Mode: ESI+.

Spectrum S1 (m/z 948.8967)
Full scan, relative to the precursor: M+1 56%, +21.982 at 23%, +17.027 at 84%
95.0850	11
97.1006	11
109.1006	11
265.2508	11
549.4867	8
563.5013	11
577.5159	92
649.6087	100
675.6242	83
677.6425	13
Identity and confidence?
[M+NH4]+ of TG 57:1, C60H114O6 (rule-based lipid annotation). RT 999 s. Collision energy 27.
Annotated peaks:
- m/z 95.0850 C7H11+
- m/z 97.1006 C7H13+
- m/z 109.1006 C8H13+
- m/z 265.2508 C18H33O+
- m/z 549.4867 C35H65O4+
- m/z 563.5013 C36H67O4+
- m/z 577.5159 C37H69O4+
- m/z 649.6087 C42H81O4+
- m/z 675.6242 C44H83O4+
- m/z 677.6425 C44H85O4+

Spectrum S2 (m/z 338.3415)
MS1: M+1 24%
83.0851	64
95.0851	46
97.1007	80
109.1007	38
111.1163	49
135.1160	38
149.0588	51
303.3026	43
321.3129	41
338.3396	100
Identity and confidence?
Lipid FA 22:1 amide (C22H43NO, [M+H]+), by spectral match. Compound class: fatty acid amide. RT 1000 s. Collision energy 27.
Annotated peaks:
- m/z 83.0851 C6H11+
- m/z 95.0851 C7H11+
- m/z 97.1007 C7H13+
- m/z 109.1007 C8H13+
- m/z 111.1163 C8H15+
- m/z 135.1160 C10H15+
- m/z 303.3026 C22H39+ loss of H2O + NH3
- m/z 321.3129 C22H41O+ loss of NH3
- m/z 338.3396 C22H44NO+ precursor

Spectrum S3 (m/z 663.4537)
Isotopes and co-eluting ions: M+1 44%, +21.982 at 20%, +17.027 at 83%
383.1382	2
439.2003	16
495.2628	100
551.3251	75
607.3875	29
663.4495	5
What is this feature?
Tris(2,4-di-tert-butylphenyl)phosphate, C42H63O4P, [M+H]+, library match (level 2). SMILES CC(C)(C)c1ccc(OP(=O)(Oc2ccc(C(C)(C)C)cc2C(C)(C)C)Oc2ccc(C(C)(C)C)cc2C(C)(C)C)c(C(C)(C)C)c1. Compound class: Organic acids and derivatives > Organic phosphoric acids and derivatives. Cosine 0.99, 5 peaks. RT 1000 s. Collision energy 27.
Annotated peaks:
- m/z 383.1382 C22H24O4P+
- m/z 439.2003 C26H32O4P+
- m/z 495.2628 C30H40O4P+
- m/z 551.3251 C34H48O4P+
- m/z 607.3875 C38H56O4P+ loss of C4H8
- m/z 663.4495 C42H64O4P+ precursor

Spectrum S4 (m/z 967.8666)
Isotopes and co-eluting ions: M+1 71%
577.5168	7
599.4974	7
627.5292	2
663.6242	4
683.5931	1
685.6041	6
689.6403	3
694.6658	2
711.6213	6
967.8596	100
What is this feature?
Tentative composition C61H116NaO6+. RT 1001 s. Collision energy 27.
Annotated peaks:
- m/z 599.4974 C37H68NaO4+
- m/z 627.5292 C39H72NaO4+
- m/z 683.5931 C43H80NaO4+
- m/z 711.6213 C45H84NaO4+
- m/z 967.8596 C61H116NaO6+ precursor

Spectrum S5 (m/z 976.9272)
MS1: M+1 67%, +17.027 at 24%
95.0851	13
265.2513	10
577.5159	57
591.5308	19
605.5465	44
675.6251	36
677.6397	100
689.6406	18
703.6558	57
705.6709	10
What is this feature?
Level 3: TG 59:1 | C62H118O6 | [M+NH4]+. RT 1002 s. Collision energy 27.
Annotated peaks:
- m/z 95.0851 C7H11+
- m/z 265.2513 C18H33O+
- m/z 577.5159 C37H69O4+
- m/z 591.5308 C38H71O4+
- m/z 605.5465 C39H73O4+
- m/z 675.6251 C44H83O4+
- m/z 677.6397 C44H85O4+
- m/z 689.6406 C45H85O4+
- m/z 703.6558 C46H87O4+
- m/z 705.6709 C46H89O4+

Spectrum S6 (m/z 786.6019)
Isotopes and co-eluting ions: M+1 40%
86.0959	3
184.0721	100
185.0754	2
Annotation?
The ion is C44H85NO8P+. Class: Glycerophospholipids. RT 1002 s. Collision energy 27.
Annotated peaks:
- m/z 184.0721 C5H15NO4P+

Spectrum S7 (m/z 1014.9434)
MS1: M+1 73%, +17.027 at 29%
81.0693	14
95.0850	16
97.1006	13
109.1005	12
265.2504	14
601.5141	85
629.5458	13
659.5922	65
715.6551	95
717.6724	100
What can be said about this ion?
[M+NH4]+ of TG 62:3, C65H120O6 (rule-based lipid annotation). Sum composition; the individual chains are not resolved. RT 1002 s. Collision energy 27.
Annotated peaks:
- m/z 81.0693 C6H9+
- m/z 95.0850 C7H11+
- m/z 97.1006 C7H13+
- m/z 109.1005 C8H13+
- m/z 265.2504 C18H33O+
- m/z 601.5141 C39H69O4+
- m/z 629.5458 C41H73O4+
- m/z 659.5922 C43H79O4+
- m/z 715.6551 C47H87O4+
- m/z 717.6724 C47H89O4+

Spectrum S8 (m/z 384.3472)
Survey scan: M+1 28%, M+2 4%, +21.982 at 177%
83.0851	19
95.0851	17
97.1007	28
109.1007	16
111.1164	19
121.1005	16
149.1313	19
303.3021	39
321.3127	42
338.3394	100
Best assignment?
Likely formula C23H45NO3 ([M+H]+, ion C23H46NO3+). RT 1003 s. Collision energy 27.
Annotated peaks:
- m/z 83.0851 C6H11+
- m/z 95.0851 C7H11+
- m/z 97.1007 C7H13+
- m/z 109.1007 C8H13+
- m/z 111.1164 C8H15+
- m/z 121.1005 C9H13+
- m/z 149.1313 C11H17+
- m/z 303.3021 C22H39+ loss of CH7NO3
- m/z 321.3127 C22H41O+ loss of CH5NO2
- m/z 338.3394 C22H44NO+ loss of CH2O2
Ranked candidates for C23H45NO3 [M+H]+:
- 23-amino-23-oxotricosanoic acid, NC(=O)CCCCCCCCCCCCCCCCCCCCCC(=O)O 0.14
- none of these 0.86

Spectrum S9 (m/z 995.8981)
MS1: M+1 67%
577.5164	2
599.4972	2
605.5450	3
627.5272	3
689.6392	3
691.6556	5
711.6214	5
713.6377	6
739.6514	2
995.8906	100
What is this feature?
Tentative composition C63H120NaO6+. RT 1003 s. Collision energy 27.
Annotated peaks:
- m/z 599.4972 C37H68NaO4+
- m/z 627.5272 C39H72NaO4+
- m/z 711.6214 C45H84NaO4+
- m/z 739.6514 C47H88NaO4+
- m/z 995.8906 C63H120NaO6+ precursor

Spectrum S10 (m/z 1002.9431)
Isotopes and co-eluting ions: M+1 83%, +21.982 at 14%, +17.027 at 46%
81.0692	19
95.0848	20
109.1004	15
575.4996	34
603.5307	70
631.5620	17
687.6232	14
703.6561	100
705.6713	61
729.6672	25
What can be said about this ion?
Level 3: TG 61:2 | C64H120O6 | [M+NH4]+. RT 1004 s. Collision energy 27.
Annotated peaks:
- m/z 81.0692 C6H9+
- m/z 95.0848 C7H11+
- m/z 109.1004 C8H13+
- m/z 575.4996 C37H67O4+
- m/z 603.5307 C39H71O4+
- m/z 631.5620 C41H75O4+
- m/z 687.6232 C45H83O4+
- m/z 703.6561 C46H87O4+
- m/z 705.6713 C46H89O4+
- m/z 729.6672 C48H89O4+

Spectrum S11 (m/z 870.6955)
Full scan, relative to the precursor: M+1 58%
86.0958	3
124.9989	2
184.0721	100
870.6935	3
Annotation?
Likely formula C50H96NO8P ([M+H]+, ion C50H97NO8P+). Class: Glycerophospholipids. RT 1004 s. Collision energy 27.
Annotated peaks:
- m/z 184.0721 C5H15NO4P+
- m/z 870.6935 C50H97NO8P+ precursor

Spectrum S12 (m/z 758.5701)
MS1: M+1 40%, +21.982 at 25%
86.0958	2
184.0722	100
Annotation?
Fragments are those of a phosphatidylcholine. Mass fits PC 34:2, C42H80NO8P, as [M+H]+. RT 1004 s. Collision energy 27.
Annotated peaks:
- m/z 184.0722 C5H15NO4P+

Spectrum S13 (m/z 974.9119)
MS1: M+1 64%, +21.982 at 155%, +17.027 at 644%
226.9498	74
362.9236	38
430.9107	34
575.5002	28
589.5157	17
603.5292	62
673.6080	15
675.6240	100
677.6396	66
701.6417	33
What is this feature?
[M+NH4]+ of TG 59:2, C62H116O6 (rule-based lipid annotation). Sum composition; the individual chains are not resolved. RT 1005 s. Collision energy 27.
Annotated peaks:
- m/z 575.5002 C37H67O4+
- m/z 589.5157 C38H69O4+
- m/z 603.5292 C39H71O4+
- m/z 673.6080 C44H81O4+
- m/z 675.6240 C44H83O4+
- m/z 677.6396 C44H85O4+
- m/z 701.6417 C46H85O4+

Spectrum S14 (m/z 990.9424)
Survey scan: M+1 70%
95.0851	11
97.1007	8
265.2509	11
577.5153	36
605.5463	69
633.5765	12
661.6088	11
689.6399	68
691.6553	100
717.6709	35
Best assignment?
[M+NH4]+ of TG 60:1, C63H120O6 (rule-based lipid annotation). RT 1005 s. Collision energy 27.
Annotated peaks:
- m/z 95.0851 C7H11+
- m/z 97.1007 C7H13+
- m/z 265.2509 C18H33O+
- m/z 577.5153 C37H69O4+
- m/z 605.5463 C39H73O4+
- m/z 633.5765 C41H77O4+
- m/z 661.6088 C43H81O4+
- m/z 689.6399 C45H85O4+
- m/z 691.6553 C45H87O4+
- m/z 717.6709 C47H89O4+

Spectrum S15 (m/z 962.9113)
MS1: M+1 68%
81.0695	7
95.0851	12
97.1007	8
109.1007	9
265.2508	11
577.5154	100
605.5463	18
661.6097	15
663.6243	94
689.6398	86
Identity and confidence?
triacylglycerol; TG 58:1; C61H116O6; [M+NH4]+. Only the total of carbons and double bonds is known. RT 1006 s. Collision energy 27.
Annotated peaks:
- m/z 81.0695 C6H9+
- m/z 95.0851 C7H11+
- m/z 97.1007 C7H13+
- m/z 109.1007 C8H13+
- m/z 265.2508 C18H33O+
- m/z 577.5154 C37H69O4+
- m/z 605.5463 C39H73O4+
- m/z 661.6097 C43H81O4+
- m/z 663.6243 C43H83O4+
- m/z 689.6398 C45H85O4+

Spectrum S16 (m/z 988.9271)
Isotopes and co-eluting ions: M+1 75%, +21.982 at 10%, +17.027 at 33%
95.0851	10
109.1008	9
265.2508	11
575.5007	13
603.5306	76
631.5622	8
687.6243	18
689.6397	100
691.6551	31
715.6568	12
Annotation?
Level 3: TG 60:2 | C63H118O6 | [M+NH4]+. RT 1006 s. Collision energy 27.
Annotated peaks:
- m/z 95.0851 C7H11+
- m/z 109.1008 C8H13+
- m/z 265.2508 C18H33O+
- m/z 575.5007 C37H67O4+
- m/z 603.5306 C39H71O4+
- m/z 631.5622 C41H75O4+
- m/z 687.6243 C45H83O4+
- m/z 689.6397 C45H85O4+
- m/z 691.6551 C45H87O4+
- m/z 715.6568 C47H87O4+

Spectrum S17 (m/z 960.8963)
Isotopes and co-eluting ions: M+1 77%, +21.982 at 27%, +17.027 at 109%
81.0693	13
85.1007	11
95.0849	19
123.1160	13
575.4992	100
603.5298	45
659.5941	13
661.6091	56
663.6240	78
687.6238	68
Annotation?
Level 3: TG 58:2 | C61H114O6 | [M+NH4]+. RT 1006 s. Collision energy 27.
Annotated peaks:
- m/z 81.0693 C6H9+
- m/z 85.1007 C6H13+
- m/z 95.0849 C7H11+
- m/z 123.1160 C9H15+
- m/z 575.4992 C37H67O4+
- m/z 603.5298 C39H71O4+
- m/z 659.5941 C43H79O4+
- m/z 661.6091 C43H81O4+
- m/z 663.6240 C43H83O4+
- m/z 687.6238 C45H83O4+

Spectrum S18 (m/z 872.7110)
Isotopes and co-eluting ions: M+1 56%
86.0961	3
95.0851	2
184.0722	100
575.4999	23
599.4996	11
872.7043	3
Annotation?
Lipid: PC 42:1 (C50H98NO8P, [M+H]+). RT 1007 s. Collision energy 27.
Annotated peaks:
- m/z 184.0722 C5H15NO4P+
- m/z 575.4999 C37H67O4+
- m/z 872.7043 C50H99NO8P+ precursor

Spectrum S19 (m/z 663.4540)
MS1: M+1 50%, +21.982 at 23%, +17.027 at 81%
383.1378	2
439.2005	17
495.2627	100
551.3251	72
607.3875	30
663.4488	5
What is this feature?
[M+H]+, C42H63O4P, CC(C)(C)c1ccc(OP(=O)(Oc2ccc(C(C)(C)C)cc2C(C)(C)C)Oc2ccc(C(C)(C)C)cc2C(C)(C)C)c(C(C)(C)C)c1, Tris(2,4-di-tert-butylphenyl)phosphate [level 2]. Class: Organic phosphoric acids and derivatives. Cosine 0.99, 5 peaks. RT 1008 s. Collision energy 27.
Annotated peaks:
- m/z 383.1378 C22H24O4P+
- m/z 439.2005 C26H32O4P+
- m/z 495.2627 C30H40O4P+
- m/z 551.3251 C34H48O4P+
- m/z 607.3875 C38H56O4P+ loss of C4H8
- m/z 663.4488 C42H64O4P+ precursor

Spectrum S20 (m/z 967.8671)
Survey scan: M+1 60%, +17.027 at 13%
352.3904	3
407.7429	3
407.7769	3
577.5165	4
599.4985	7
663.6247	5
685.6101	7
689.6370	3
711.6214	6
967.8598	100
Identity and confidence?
Tentative composition C61H116NaO6+. RT 1008 s. Collision energy 27.
Annotated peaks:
- m/z 599.4985 C37H68NaO4+
- m/z 711.6214 C45H84NaO4+
- m/z 967.8598 C61H116NaO6+ precursor

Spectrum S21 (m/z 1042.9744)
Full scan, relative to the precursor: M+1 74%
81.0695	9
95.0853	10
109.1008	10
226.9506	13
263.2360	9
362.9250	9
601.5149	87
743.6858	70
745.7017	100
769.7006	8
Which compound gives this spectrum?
Likely formula C67H124O6 ([M+NH4]+, ion C67H128NO6+). Class: Glycerolipids. RT 1009 s. Collision energy 27.
Annotated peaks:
- m/z 81.0695 C6H9+
- m/z 95.0853 C7H11+
- m/z 109.1008 C8H13+
- m/z 263.2360 C18H31O+
- m/z 601.5149 C39H69O4+
- m/z 743.6858 C49H91O4+
- m/z 745.7017 C49H93O4+
- m/z 769.7006 C51H93O4+

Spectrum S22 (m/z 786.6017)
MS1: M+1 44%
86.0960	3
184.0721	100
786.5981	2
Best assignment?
The ion is C44H85NO8P+. Class: Glycerophospholipids. RT 1010 s. Collision energy 27.
Annotated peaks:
- m/z 184.0721 C5H15NO4P+
- m/z 786.5981 C44H85NO8P+ precursor

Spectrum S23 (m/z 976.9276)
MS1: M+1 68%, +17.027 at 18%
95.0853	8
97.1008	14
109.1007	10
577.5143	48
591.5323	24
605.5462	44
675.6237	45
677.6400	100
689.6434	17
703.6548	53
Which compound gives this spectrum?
[M+NH4]+ of TG 59:1, C62H118O6 (rule-based lipid annotation). Only the total of carbons and double bonds is known. RT 1010 s. Collision energy 27.
Annotated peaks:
- m/z 95.0853 C7H11+
- m/z 97.1008 C7H13+
- m/z 109.1007 C8H13+
- m/z 577.5143 C37H69O4+
- m/z 591.5323 C38H71O4+
- m/z 605.5462 C39H73O4+
- m/z 675.6237 C44H83O4+
- m/z 677.6400 C44H85O4+
- m/z 689.6434 C45H85O4+
- m/z 703.6548 C46H87O4+

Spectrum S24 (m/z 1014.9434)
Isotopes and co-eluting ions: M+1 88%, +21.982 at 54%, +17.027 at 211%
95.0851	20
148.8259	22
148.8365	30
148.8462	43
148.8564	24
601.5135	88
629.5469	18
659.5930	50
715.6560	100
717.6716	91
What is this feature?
Lipid: TG 62:3 (C65H120O6, [M+NH4]+). RT 1011 s. Collision energy 27.
Annotated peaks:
- m/z 95.0851 C7H11+
- m/z 601.5135 C39H69O4+
- m/z 629.5469 C41H73O4+
- m/z 659.5930 C43H79O4+
- m/z 715.6560 C47H87O4+
- m/z 717.6716 C47H89O4+

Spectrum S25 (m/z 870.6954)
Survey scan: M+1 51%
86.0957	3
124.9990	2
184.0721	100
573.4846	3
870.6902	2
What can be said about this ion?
Lipid: PC 42:2 (C50H96NO8P, [M+H]+). RT 1011 s. Collision energy 27.
Annotated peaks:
- m/z 184.0721 C5H15NO4P+
- m/z 870.6902 C50H97NO8P+ precursor

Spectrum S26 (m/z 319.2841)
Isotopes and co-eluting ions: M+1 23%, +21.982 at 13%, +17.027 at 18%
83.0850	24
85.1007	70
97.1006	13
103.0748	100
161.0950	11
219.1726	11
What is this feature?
Likely formula C18H38O4 ([M+H]+, ion C18H39O4+). Class: Organooxygen compounds. RT 1012 s. Collision energy 27.
Annotated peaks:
- m/z 83.0850 C6H11+
- m/z 85.1007 C6H13+
- m/z 97.1006 C7H13+
- m/z 103.0748 C5H11O2+
Ranked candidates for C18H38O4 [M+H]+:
- 1-[2-[2-(2-methoxyethoxy)ethoxy]ethoxy]undecane, CCCCCCCCCCCOCCOCCOCCOC 0.11
- none of these 0.89

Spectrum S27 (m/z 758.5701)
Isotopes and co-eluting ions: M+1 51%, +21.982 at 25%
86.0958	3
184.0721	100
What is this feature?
[M+H]+ of PC 34:2, C42H80NO8P. RT 1012 s. Collision energy 27.
Annotated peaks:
- m/z 184.0721 C5H15NO4P+

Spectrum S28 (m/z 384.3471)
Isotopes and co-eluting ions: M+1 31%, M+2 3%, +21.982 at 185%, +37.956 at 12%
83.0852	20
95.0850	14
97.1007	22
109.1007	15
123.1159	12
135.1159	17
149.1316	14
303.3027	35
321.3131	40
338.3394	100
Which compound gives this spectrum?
Likely formula C23H45NO3 ([M+H]+, ion C23H46NO3+). RT 1012 s. Collision energy 27.
Annotated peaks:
- m/z 83.0852 C6H11+
- m/z 95.0850 C7H11+
- m/z 97.1007 C7H13+
- m/z 109.1007 C8H13+
- m/z 123.1159 C9H15+
- m/z 135.1159 C10H15+
- m/z 149.1316 C11H17+
- m/z 303.3027 C22H39+ loss of CH7NO3
- m/z 321.3131 C22H41O+ loss of CH5NO2
- m/z 338.3394 C22H44NO+ loss of CH2O2
Ranked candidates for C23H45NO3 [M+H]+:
- 23-amino-23-oxotricosanoic acid, NC(=O)CCCCCCCCCCCCCCCCCCCCCC(=O)O 0.14
- none of these 0.86

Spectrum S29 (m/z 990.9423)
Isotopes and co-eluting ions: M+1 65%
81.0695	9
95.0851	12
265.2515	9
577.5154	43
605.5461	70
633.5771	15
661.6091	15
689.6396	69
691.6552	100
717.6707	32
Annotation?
[M+NH4]+ of TG 60:1, C63H120O6 (rule-based lipid annotation). Only the total of carbons and double bonds is known. RT 1013 s. Collision energy 27.
Annotated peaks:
- m/z 81.0695 C6H9+
- m/z 95.0851 C7H11+
- m/z 265.2515 C18H33O+
- m/z 577.5154 C37H69O4+
- m/z 605.5461 C39H73O4+
- m/z 633.5771 C41H77O4+
- m/z 661.6091 C43H81O4+
- m/z 689.6396 C45H85O4+
- m/z 691.6552 C45H87O4+
- m/z 717.6707 C47H89O4+

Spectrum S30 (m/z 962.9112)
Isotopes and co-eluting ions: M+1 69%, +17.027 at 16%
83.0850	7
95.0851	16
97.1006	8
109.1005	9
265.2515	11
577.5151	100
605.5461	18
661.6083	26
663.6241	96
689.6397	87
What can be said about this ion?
Lipid: TG 58:1 (C61H116O6, [M+NH4]+). RT 1013 s. Collision energy 27.
Annotated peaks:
- m/z 83.0850 C6H11+
- m/z 95.0851 C7H11+
- m/z 97.1006 C7H13+
- m/z 109.1005 C8H13+
- m/z 265.2515 C18H33O+
- m/z 577.5151 C37H69O4+
- m/z 605.5461 C39H73O4+
- m/z 661.6083 C43H81O4+
- m/z 663.6241 C43H83O4+
- m/z 689.6397 C45H85O4+

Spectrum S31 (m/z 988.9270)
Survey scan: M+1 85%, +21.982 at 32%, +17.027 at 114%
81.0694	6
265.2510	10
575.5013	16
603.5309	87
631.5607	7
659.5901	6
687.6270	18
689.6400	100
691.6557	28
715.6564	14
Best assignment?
Lipid: TG 60:2 (C63H118O6, [M+NH4]+). Sum composition; the individual chains are not resolved. RT 1013 s. Collision energy 27.
Annotated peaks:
- m/z 81.0694 C6H9+
- m/z 265.2510 C18H33O+
- m/z 575.5013 C37H67O4+
- m/z 603.5309 C39H71O4+
- m/z 631.5607 C41H75O4+
- m/z 659.5901 C43H79O4+
- m/z 687.6270 C45H83O4+
- m/z 689.6400 C45H85O4+
- m/z 691.6557 C45H87O4+
- m/z 715.6564 C47H87O4+

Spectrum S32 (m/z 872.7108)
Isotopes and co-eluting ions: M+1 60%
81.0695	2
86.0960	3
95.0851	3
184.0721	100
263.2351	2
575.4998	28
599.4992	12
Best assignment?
phosphatidylcholine; PC 42:1; C50H98NO8P; [M+H]+. RT 1015 s. Collision energy 27.
Annotated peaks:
- m/z 184.0721 C5H15NO4P+
- m/z 575.4998 C37H67O4+

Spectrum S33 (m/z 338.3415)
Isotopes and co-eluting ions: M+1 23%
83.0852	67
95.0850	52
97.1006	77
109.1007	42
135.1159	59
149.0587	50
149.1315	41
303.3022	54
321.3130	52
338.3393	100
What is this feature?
Level 3: C22H43NO | [M+H]+ | FA 22:1 amide or isomer. Belongs to fatty acid amide. Possibly an in-source product of S28. RT 1015 s. Collision energy 27.
Annotated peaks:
- m/z 83.0852 C6H11+
- m/z 95.0850 C7H11+
- m/z 97.1006 C7H13+
- m/z 109.1007 C8H13+
- m/z 135.1159 C10H15+
- m/z 149.1315 C11H17+
- m/z 303.3022 C22H39+ loss of H2O + NH3
- m/z 321.3130 C22H41O+ loss of NH3
- m/z 338.3393 C22H44NO+ precursor

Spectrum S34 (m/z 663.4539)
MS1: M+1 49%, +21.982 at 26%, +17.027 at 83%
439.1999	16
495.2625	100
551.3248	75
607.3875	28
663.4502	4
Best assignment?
Putatively Tris(2,4-di-tert-butylphenyl)phosphate (C42H63O4P, [M+H]+): CC(C)(C)c1ccc(OP(=O)(Oc2ccc(C(C)(C)C)cc2C(C)(C)C)Oc2ccc(C(C)(C)C)cc2C(C)(C)C)c(C(C)(C)C)c1 A positional isomer or stereoisomer could give the same spectrum. Compound class: Organic acids and derivatives / Organic phosphoric acids and derivatives. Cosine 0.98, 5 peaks. RT 1015 s. Collision energy 27.
Annotated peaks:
- m/z 439.1999 C26H32O4P+
- m/z 495.2625 C30H40O4P+
- m/z 551.3248 C34H48O4P+
- m/z 607.3875 C38H56O4P+ loss of C4H8
- m/z 663.4502 C42H64O4P+ precursor

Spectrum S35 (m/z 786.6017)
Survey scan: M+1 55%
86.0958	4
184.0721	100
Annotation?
The ion is C44H85NO8P+. Class: Glycerophospholipids. RT 1017 s. Collision energy 27.
Annotated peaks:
- m/z 184.0721 C5H15NO4P+

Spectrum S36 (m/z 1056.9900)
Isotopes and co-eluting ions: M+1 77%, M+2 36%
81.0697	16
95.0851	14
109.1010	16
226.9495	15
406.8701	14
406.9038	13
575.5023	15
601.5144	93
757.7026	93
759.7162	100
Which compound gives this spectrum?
Tentative composition C68H130NO6+. RT 1017 s. Collision energy 27.
Annotated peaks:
- m/z 81.0697 C6H9+
- m/z 95.0851 C7H11+
- m/z 109.1010 C8H13+
- m/z 601.5144 C39H69O4+
- m/z 757.7026 C50H93O4+
- m/z 759.7162 C50H95O4+

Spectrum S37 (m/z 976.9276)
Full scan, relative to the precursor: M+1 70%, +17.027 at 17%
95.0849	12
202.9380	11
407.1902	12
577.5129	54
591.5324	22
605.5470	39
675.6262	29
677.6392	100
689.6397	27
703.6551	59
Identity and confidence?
Level 3: TG 59:1 | C62H118O6 | [M+NH4]+. RT 1017 s. Collision energy 27.
Annotated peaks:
- m/z 95.0849 C7H11+
- m/z 577.5129 C37H69O4+
- m/z 591.5324 C38H71O4+
- m/z 605.5470 C39H73O4+
- m/z 675.6262 C44H83O4+
- m/z 677.6392 C44H85O4+
- m/z 689.6397 C45H85O4+
- m/z 703.6551 C46H87O4+

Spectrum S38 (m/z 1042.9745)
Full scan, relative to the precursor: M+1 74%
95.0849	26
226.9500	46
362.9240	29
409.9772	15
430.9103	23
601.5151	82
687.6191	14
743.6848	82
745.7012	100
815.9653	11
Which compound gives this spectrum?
Likely formula C67H124O6 ([M+NH4]+, ion C67H128NO6+). Class: Glycerolipids. RT 1018 s. Collision energy 27.
Annotated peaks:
- m/z 95.0849 C7H11+
- m/z 601.5151 C39H69O4+
- m/z 687.6191 C45H83O4+
- m/z 743.6848 C49H91O4+
- m/z 745.7012 C49H93O4+

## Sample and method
Sample origin: Helicoverpa armigera
Acquired on: Thermo Fusion Tribrid Orbitrap
Method: positive mode
Medium: artificial diet
Material: whole larvae
Treatment: artificial diet (control)
Time: early response (0.5-6 h)
This injection: sample source: Early
Project: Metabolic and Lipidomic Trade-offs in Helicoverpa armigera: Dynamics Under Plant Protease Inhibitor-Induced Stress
